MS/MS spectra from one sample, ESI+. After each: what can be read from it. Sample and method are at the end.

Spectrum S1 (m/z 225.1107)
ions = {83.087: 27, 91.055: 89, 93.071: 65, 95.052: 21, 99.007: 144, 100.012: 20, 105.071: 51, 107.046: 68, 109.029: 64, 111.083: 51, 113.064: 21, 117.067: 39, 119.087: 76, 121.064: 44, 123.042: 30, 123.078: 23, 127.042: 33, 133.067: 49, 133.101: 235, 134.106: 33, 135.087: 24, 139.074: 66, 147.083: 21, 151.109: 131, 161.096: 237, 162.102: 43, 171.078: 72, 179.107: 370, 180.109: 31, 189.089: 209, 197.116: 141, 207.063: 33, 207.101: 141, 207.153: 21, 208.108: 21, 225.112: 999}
Composition C12H17O4+; not identified further. Retention 211 s.
Peaks:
- m/z 225.112 C12H17O4+ (precursor)
- m/z 207.101 C12H15O3+ loss of H2O
- m/z 197.116 C11H17O3+ loss of CO
- m/z 179.107 C11H15O2+ loss of CH2O2
- m/z 161.096 C11H13O+ loss of CH2O2 + H2O
- m/z 139.074 C8H11O2+ loss of C4H6O2
- m/z 133.101 C10H13+ loss of C2H4O4
- m/z 121.064 C8H9O+
- m/z 119.087 C9H11+
- m/z 109.029 C6H5O2+
- m/z 105.071 C8H9+
- m/z 99.007 C4H3O3+
- m/z 93.071 C7H9+
- m/z 91.055 C7H7+
- m/z 83.087 C6H11+

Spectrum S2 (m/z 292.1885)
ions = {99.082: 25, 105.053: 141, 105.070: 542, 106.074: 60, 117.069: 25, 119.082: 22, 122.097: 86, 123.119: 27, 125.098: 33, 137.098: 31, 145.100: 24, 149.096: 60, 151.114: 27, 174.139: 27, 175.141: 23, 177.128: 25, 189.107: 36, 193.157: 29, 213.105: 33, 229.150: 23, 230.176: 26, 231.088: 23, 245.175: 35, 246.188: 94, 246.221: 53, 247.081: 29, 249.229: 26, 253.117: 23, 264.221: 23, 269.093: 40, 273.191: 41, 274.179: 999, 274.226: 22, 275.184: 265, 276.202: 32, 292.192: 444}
Likely formula C17H25NO3 ([M+H]+, ion C17H26NO3+). Likely class: Fatty Acyls. Retention 250 s.
Peaks:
- m/z 292.192 C17H26NO3+ (precursor)
- m/z 274.179 C17H24NO2+ loss of H2O
- m/z 246.188 C16H24NO+ loss of CH2O2
- m/z 149.096 C10H13O+
- m/z 122.097 C8H12N+
- m/z 105.070 C8H9+
- m/z 105.053 C4H9O3+
Ranked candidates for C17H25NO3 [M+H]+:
- 0.19 9-oxo-9-(2-phenylethylamino)nonanoic acid, O=C(O)CCCCCCCC(=O)NCCc1ccccc1 (in silico)
- 0.04 9-hydroxy-8-oxo-N-(2-phenylethyl)nonanamide, O=C(CO)CCCCCCC(=O)NCCc1ccccc1
- 0.77 other

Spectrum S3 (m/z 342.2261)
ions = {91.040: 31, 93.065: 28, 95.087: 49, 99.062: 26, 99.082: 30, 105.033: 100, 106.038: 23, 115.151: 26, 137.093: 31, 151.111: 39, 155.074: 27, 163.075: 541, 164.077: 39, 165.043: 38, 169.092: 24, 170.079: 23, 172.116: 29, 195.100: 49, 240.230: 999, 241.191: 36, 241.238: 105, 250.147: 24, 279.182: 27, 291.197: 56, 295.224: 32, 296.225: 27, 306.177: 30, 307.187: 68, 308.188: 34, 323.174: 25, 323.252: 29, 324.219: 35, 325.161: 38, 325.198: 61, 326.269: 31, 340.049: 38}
Tentative composition C18H32NO5+. Retention 276 s.
Peaks:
- m/z 325.198 C18H29O5+ loss of NH3
- m/z 240.230 C15H30NO+
- m/z 195.100 C11H15O3+
- m/z 163.075 C10H11O2+
- m/z 105.033 C7H5O+
- m/z 95.087 C7H11+

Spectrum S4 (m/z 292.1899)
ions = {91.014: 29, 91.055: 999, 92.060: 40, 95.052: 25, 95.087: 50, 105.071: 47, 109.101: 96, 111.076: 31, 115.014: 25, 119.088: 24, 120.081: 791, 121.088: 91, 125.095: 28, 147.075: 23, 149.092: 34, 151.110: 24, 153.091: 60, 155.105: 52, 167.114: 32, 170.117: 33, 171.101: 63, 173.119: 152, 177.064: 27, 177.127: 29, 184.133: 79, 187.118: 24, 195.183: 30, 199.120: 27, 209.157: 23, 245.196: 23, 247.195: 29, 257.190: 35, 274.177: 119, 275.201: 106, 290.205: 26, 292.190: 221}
Likely formula C17H25NO3 ([M+H]+, ion C17H26NO3+). Retention 312 s.
Peaks:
- m/z 292.190 C17H26NO3+ (precursor)
- m/z 184.133 C10H18NO2+
- m/z 171.101 C9H15O3+
- m/z 155.105 C9H15O2+
- m/z 153.091 C9H13O2+
- m/z 120.081 C8H10N+
- m/z 109.101 C8H13+
- m/z 105.071 C8H9+
- m/z 95.087 C7H11+
- m/z 91.055 C7H7+

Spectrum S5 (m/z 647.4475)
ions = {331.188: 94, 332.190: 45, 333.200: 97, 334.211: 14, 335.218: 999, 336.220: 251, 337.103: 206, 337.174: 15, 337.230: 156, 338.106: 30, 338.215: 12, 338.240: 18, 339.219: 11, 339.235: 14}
Composition C36H64NaO8+; not identified further. Retention 320 s.
Peaks:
- m/z 335.218 C18H32NaO4+
- m/z 333.200 C18H30NaO4+

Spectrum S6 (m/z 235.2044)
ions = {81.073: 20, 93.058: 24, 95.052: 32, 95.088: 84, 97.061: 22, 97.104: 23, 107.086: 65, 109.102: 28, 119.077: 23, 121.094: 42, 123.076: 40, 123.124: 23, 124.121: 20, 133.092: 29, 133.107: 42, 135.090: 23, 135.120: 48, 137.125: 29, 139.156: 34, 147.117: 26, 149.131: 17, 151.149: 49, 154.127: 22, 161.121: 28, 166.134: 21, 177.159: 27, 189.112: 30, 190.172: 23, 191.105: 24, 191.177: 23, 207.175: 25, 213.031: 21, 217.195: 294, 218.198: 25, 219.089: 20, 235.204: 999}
Composition C16H27O+; not identified further. Retention 332 s.
Peaks:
- m/z 235.204 C16H27O+ (precursor)
- m/z 217.195 C16H25+ loss of H2O
- m/z 207.175 C14H23O+ loss of C2H4
- m/z 191.177 C14H23+ loss of C2H4O
- m/z 151.149 C11H19+ loss of C5H8O
- m/z 149.131 C11H17+ loss of C5H10O
- m/z 147.117 C11H15+ loss of C5H12O
- m/z 109.102 C8H13+
- m/z 107.086 C8H11+

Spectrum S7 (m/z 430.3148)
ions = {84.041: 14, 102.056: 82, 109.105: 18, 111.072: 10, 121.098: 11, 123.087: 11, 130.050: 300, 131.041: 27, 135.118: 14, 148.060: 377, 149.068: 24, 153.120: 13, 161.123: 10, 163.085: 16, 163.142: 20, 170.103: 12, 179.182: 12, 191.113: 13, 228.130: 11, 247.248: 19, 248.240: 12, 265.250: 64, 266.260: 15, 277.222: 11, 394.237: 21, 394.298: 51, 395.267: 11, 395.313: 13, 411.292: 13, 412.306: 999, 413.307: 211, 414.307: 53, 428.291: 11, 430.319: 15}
Likely formula C23H43NO6 ([M+H]+, ion C23H44NO6+). Likely class: Carboxylic acids and derivatives. Retention 337 s.
Peaks:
- m/z 430.319 C23H44NO6+ (precursor)
- m/z 412.306 C23H42NO5+ loss of H2O
- m/z 394.298 C23H40NO4+ loss of 2 H2O
- m/z 148.060 C5H10NO4+
- m/z 130.050 C5H8NO3+
- m/z 102.056 C4H8NO2+
Ranked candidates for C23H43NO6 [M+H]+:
- 0.30 2-(12-hydroxyoctadecanoylamino)pentanedioic acid, CCCCCCC(O)CCCCCCCCCCC(=O)NC(CCC(=O)O)C(=O)O
- 0.09 3-hydroxyoctadecanoyl glutamic acid, CCCCCCCCCCCCCCCC(O)CC(=O)NC(CCC(=O)O)C(=O)O (in silico)
- 0.61 other

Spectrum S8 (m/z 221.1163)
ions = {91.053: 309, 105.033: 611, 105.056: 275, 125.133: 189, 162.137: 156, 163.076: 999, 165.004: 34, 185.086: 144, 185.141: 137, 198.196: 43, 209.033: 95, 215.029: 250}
Composition C13H17O3+; not identified further. Retention 371 s.
Peaks:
- m/z 163.076 C10H11O2+ loss of C3H6O
- m/z 105.056 C4H9O3+
- m/z 105.033 C7H5O+
- m/z 91.053 C7H7+

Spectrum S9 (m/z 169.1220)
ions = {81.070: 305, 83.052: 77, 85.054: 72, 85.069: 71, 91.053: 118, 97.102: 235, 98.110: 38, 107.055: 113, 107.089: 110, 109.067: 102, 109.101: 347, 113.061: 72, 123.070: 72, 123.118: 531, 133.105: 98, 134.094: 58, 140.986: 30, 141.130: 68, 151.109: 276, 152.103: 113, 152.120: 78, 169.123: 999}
Composition C10H17O2+; not identified further. Retention 376 s.
Peaks:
- m/z 169.123 C10H17O2+ (precursor)
- m/z 123.118 C9H15+ loss of CH2O2
- m/z 113.061 C6H9O2+ loss of C4H8
- m/z 109.101 C8H13+ loss of C2H4O2
- m/z 97.102 C7H13+ loss of C3H4O2
- m/z 91.053 C7H7+ loss of C3H10O2
- m/z 81.070 C6H9+ loss of C4H8O2
Ranked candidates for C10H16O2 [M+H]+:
- 0.14 jasmolactone, CC=CCCC1CCCC(=O)O1
- 0.05 6-pentylideneoxan-2-one, CCCCC=C1CCCC(=O)O1
- 0.04 3-ethyl-1,4-dioxaspiro[4.5]dec-2-ene, CCC1=COC2(CCCCC2)O1
- 0.04 Jasmine lactone, CCC=CCC1CCCC(=O)O1
- 0.73 other

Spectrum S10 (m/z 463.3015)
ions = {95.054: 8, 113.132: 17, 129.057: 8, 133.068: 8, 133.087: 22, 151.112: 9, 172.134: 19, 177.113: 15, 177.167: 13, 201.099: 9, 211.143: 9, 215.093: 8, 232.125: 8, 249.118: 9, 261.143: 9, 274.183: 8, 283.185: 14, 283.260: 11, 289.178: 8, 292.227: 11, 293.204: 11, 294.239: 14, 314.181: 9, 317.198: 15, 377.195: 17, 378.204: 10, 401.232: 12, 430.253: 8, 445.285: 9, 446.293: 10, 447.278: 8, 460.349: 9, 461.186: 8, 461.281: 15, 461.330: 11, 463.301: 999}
Unassigned. Retention 388 s.

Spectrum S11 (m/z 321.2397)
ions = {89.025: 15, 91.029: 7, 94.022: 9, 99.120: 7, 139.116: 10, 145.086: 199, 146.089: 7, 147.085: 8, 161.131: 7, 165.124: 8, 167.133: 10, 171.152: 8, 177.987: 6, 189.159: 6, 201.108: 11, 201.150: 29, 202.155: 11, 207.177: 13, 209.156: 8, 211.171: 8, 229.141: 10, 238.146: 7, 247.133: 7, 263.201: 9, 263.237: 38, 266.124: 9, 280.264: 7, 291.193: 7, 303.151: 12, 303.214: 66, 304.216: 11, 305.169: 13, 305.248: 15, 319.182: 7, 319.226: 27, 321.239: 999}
Composition C18H34NaO3+; not identified further. This ion alone may not settle the call. Retention 402 s.
Peaks:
- m/z 321.239 C18H34NaO3+ (precursor)
- m/z 201.150 C11H21O3+
- m/z 165.124 C9H18NaO+
- m/z 145.086 C7H13O3+
- m/z 89.025 C3H5O3+

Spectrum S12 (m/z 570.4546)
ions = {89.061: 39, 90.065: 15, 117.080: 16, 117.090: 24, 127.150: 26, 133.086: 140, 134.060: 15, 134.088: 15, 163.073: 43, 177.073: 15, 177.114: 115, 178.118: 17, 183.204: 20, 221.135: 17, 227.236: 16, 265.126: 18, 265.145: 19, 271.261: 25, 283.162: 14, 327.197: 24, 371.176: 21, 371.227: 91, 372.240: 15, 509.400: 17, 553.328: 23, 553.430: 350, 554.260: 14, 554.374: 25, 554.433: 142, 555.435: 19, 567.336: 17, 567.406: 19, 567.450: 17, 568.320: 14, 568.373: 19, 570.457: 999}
Composition C29H64NO9+; not identified further. Retention 411 s.
Peaks:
- m/z 570.457 C29H64NO9+ (precursor)
- m/z 553.430 C29H61O9+ loss of NH3
- m/z 509.400 C27H57O8+ loss of C2H7NO
- m/z 371.227 C16H35O9+
- m/z 271.261 C17H35O2+
- m/z 265.145 C15H21O4+
- m/z 265.126 C11H21O7+
- m/z 227.236 C15H31O+
- m/z 221.135 C17H17+
- m/z 133.086 C6H13O3+
- m/z 127.150 C9H19+
- m/z 117.090 C6H13O2+
- m/z 89.061 C4H9O2+

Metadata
Sample origin: Homo sapiens
Mass spectrometer: maXis
Preparation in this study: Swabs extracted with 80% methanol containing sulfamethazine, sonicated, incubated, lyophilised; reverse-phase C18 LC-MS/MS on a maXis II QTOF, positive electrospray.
Material: skin swab
Extract: 80% methanol
Method: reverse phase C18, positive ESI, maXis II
Clinical group: deceased
Treatment: decomposition of donor body outdoors
Dataset: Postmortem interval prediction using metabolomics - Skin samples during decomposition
